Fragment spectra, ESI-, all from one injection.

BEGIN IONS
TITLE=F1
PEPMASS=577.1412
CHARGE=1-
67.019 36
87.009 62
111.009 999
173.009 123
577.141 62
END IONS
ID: Likely formula C23H30O17 ([M-H]-, ion C23H29O17-). Estimated probability 0.96. Collision energy 27.5.
Fragment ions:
- 577.141: C23H29O17- precursor
- 173.009: C6H5O6-
- 111.009: C5H3O3-
- 87.009: C3H3O3-

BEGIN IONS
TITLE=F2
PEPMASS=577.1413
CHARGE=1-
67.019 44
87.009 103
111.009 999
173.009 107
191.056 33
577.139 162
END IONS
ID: Likely formula C23H30O17 ([M-H]-, ion C23H29O17-). Estimated probability 0.96. Collision energy 27.5.
Fragment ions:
- 577.139: C23H29O17- precursor
- 173.009: C6H5O6-
- 111.009: C5H3O3-
- 87.009: C3H3O3-
- 67.019: C4H3O-

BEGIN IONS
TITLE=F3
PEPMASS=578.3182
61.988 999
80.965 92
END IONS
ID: Unknown. Collision energy 27.5.

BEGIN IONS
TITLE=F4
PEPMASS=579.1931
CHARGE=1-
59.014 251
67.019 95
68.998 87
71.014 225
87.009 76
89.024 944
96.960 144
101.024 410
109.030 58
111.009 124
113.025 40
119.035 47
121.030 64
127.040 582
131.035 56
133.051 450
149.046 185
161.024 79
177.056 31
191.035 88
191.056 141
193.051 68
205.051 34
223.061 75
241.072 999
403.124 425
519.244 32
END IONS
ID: The ion is C24H35O16-. Estimated probability 0.93. Collision energy 27.5.
Fragment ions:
- 403.124: C17H23O11- (loss of C7H12O5)
- 241.072: C11H13O6-
- 223.061: C11H11O5-
- 193.051: C10H9O4-
- 191.056: C7H11O6-
- 191.035: C10H7O4-
- 161.024: C9H5O3-
- 149.046: C5H9O5-
- 133.051: C5H9O4-
- 131.035: C5H7O4-
- 127.040: C6H7O3-
- 121.030: C7H5O2-
- 119.035: C4H7O4-
- 113.025: C5H5O3-
- 111.009: C5H3O3-
- 109.030: C6H5O2-
- 101.024: C4H5O3-
- 89.024: C3H5O3-
- 87.009: C3H3O3-
- 71.014: C3H3O2-
- 68.998: C3HO2-
- 67.019: C4H3O-
- 59.014: C2H3O2-

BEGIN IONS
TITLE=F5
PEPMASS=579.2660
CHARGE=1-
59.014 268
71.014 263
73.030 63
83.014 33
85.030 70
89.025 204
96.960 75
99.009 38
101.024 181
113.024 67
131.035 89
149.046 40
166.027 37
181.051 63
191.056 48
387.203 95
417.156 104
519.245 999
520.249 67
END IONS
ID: The ion is C26H43O14-. Estimated probability 1.00. Collision energy 27.5.
Fragment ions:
- 519.245: C24H39O12- (loss of C2H4O2)
- 387.203: C19H31O8- (loss of C7H12O6)
- 191.056: C7H11O6-
- 181.051: C9H9O4-
- 149.046: C5H9O5-
- 131.035: C5H7O4-
- 113.024: C5H5O3-
- 101.024: C4H5O3-
- 89.025: C3H5O3-
- 85.030: C4H5O2-
- 73.030: C3H5O2-
- 71.014: C3H3O2-
- 59.014: C2H3O2-

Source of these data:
Organism listed for the study: Gardenia jasminoides
Acquired on: Q Exactive
Data set: Reference metabolome of Gardenia jasminoides, several tissues, redundant spectra removed
